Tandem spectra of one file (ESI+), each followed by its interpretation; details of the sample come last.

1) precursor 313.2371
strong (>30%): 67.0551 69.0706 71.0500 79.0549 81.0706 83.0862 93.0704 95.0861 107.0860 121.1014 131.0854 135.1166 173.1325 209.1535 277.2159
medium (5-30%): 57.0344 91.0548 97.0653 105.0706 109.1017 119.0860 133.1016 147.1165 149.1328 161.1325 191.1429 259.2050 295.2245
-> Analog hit: FA 18:2;O3 | [M+H-H2O]+ | delta +2.0157 | +H2. That gives C18H33O4+. Most simply two more hydrogens (a reduced form), position undetermined. The scaffold is a hypothesis. CE 27.5.
Peaks: 67.0551: C5H7+; 69.0706: C5H9+; 79.0549: C6H7+; 81.0706: C6H9+; 83.0862: C6H11+; 91.0548: C7H7+; 93.0704: C7H9+; 95.0861: C7H11+; 97.0653: C6H9O+; 105.0706: C8H9+; 107.0860: C8H11+; 109.1017: C8H13+; 119.0860: C9H11+; 121.1014: C9H13+; 131.0854: C10H11+; 133.1016: C10H13+; 135.1166: C10H15+; 147.1165: C11H15+; 149.1328: C11H17+; 161.1325: C12H17+; 277.2159: C18H29O2+ (loss of 2 H2O)

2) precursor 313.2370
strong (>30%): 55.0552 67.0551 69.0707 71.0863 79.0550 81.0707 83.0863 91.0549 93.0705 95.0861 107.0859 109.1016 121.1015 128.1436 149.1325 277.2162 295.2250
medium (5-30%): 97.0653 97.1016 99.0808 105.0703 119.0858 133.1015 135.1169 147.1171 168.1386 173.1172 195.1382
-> Composition C18H33O4+; not identified further. (p = 1.00). CE 27.5.
Peaks: 55.0552: C4H7+; 67.0551: C5H7+; 69.0707: C5H9+; 71.0863: C5H11+; 79.0550: C6H7+; 81.0707: C6H9+; 83.0863: C6H11+; 91.0549: C7H7+; 93.0705: C7H9+; 95.0861: C7H11+; 97.0653: C6H9O+; 97.1016: C7H13+; 99.0808: C6H11O+; 105.0703: C8H9+; 107.0859: C8H11+; 109.1016: C8H13+; 119.0858: C9H11+; 121.1015: C9H13+; 133.1015: C10H13+; 135.1169: C10H15+; 147.1171: C11H15+; 149.1325: C11H17+; 173.1172: C9H17O3+; 195.1382: C12H19O2+; 277.2162: C18H29O2+ (loss of 2 H2O)

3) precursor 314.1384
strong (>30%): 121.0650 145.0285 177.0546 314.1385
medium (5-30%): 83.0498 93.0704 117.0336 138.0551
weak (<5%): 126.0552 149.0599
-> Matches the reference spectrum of feruloyltyramine. Formula C18H19NO4, ion [M+H]+, structure COc1cc(C=CC(=O)NCCc2ccc(O)cc2)ccc1O. Regioisomers cannot be ruled out by MS2. Belongs to Benzenoids / Phenols. CE 27.5.
Peaks: 93.0704: C7H9+; 117.0336: C8H5O+; 121.0650: C8H9O+; 145.0285: C9H5O2+; 149.0599: C9H9O2+; 177.0546: C10H9O3+ feruloyl acylium; 314.1385: precursor

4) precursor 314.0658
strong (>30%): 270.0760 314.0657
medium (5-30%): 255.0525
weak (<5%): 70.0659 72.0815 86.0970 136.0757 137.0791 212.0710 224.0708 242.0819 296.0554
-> C16H12NO6+; most likely C16H11NO6 as [M+H]+. No structure assigned. (p = 0.83). CE 27.5.
Peaks: 224.0708: C14H10NO2+ (loss of C2H2O4); 255.0525: C14H9NO4+•; 270.0760: C15H12NO4+ (loss of CO2); 314.0657: precursor

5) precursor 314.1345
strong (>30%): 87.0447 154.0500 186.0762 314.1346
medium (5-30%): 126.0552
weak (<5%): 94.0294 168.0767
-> Best formula C13H19N3O6 as [M+H]+; not identified further. CE 27.5.
Peaks: 87.0447: C4H7O2+; 94.0294: C5H4NO+; 126.0552: C6H8NO2+; 154.0500: C7H8NO3+; 186.0762: C8H12NO4+; 314.1346: precursor

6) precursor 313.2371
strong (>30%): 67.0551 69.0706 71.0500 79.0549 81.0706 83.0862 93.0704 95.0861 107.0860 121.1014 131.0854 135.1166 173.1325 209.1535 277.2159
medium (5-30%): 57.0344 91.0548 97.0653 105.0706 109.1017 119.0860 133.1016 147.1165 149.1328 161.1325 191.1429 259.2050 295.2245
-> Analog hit: FA 18:2;O3 | [M+H-H2O]+ | delta +2.0157 | +H2. That gives C18H33O4+. Reads as two more hydrogens (a reduced form). Treat the relationship as a lead only. CE 27.5.
Peaks: 67.0551: C5H7+; 69.0706: C5H9+; 79.0549: C6H7+; 81.0706: C6H9+; 83.0862: C6H11+; 91.0548: C7H7+; 93.0704: C7H9+; 95.0861: C7H11+; 97.0653: C6H9O+; 105.0706: C8H9+; 107.0860: C8H11+; 109.1017: C8H13+; 119.0860: C9H11+; 121.1014: C9H13+; 131.0854: C10H11+; 133.1016: C10H13+; 135.1166: C10H15+; 147.1165: C11H15+; 149.1328: C11H17+; 161.1325: C12H17+; 277.2159: C18H29O2+ (loss of 2 H2O)

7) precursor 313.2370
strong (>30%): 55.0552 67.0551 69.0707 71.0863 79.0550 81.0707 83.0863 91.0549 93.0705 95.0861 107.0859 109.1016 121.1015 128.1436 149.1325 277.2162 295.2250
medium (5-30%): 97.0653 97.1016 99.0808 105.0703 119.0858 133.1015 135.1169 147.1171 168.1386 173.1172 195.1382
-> Composition C18H33O4+; not identified further. (p = 1.00). CE 27.5.
Peaks: 55.0552: C4H7+; 67.0551: C5H7+; 69.0707: C5H9+; 71.0863: C5H11+; 79.0550: C6H7+; 81.0707: C6H9+; 83.0863: C6H11+; 91.0549: C7H7+; 93.0705: C7H9+; 95.0861: C7H11+; 97.0653: C6H9O+; 97.1016: C7H13+; 99.0808: C6H11O+; 105.0703: C8H9+; 107.0859: C8H11+; 109.1016: C8H13+; 119.0858: C9H11+; 121.1015: C9H13+; 133.1015: C10H13+; 135.1169: C10H15+; 147.1171: C11H15+; 149.1325: C11H17+; 173.1172: C9H17O3+; 195.1382: C12H19O2+; 277.2162: C18H29O2+ (loss of 2 H2O)

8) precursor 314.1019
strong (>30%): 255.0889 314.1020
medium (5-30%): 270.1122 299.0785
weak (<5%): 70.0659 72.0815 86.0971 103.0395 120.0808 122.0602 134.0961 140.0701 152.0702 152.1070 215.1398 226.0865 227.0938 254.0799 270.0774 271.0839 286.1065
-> C17H16NO5+; most likely C17H15NO5 as [M+H]+. No structure assigned. (p = 0.73). CE 27.5.
Peaks: 70.0659: C4H8N+; 120.0808: C8H10N+; 122.0602: C7H8NO+; 140.0701: C7H10NO2+; 255.0889: C15H13NO3+•; 270.0774: C15H12NO4+ (loss of C2H4O); 270.1122: C16H16NO3+ (loss of CO2); 299.0785: C16H13NO5+•; 314.1020: precursor

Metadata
Study organism: Astragalus membranaceus
MS platform: Q Exactive
Data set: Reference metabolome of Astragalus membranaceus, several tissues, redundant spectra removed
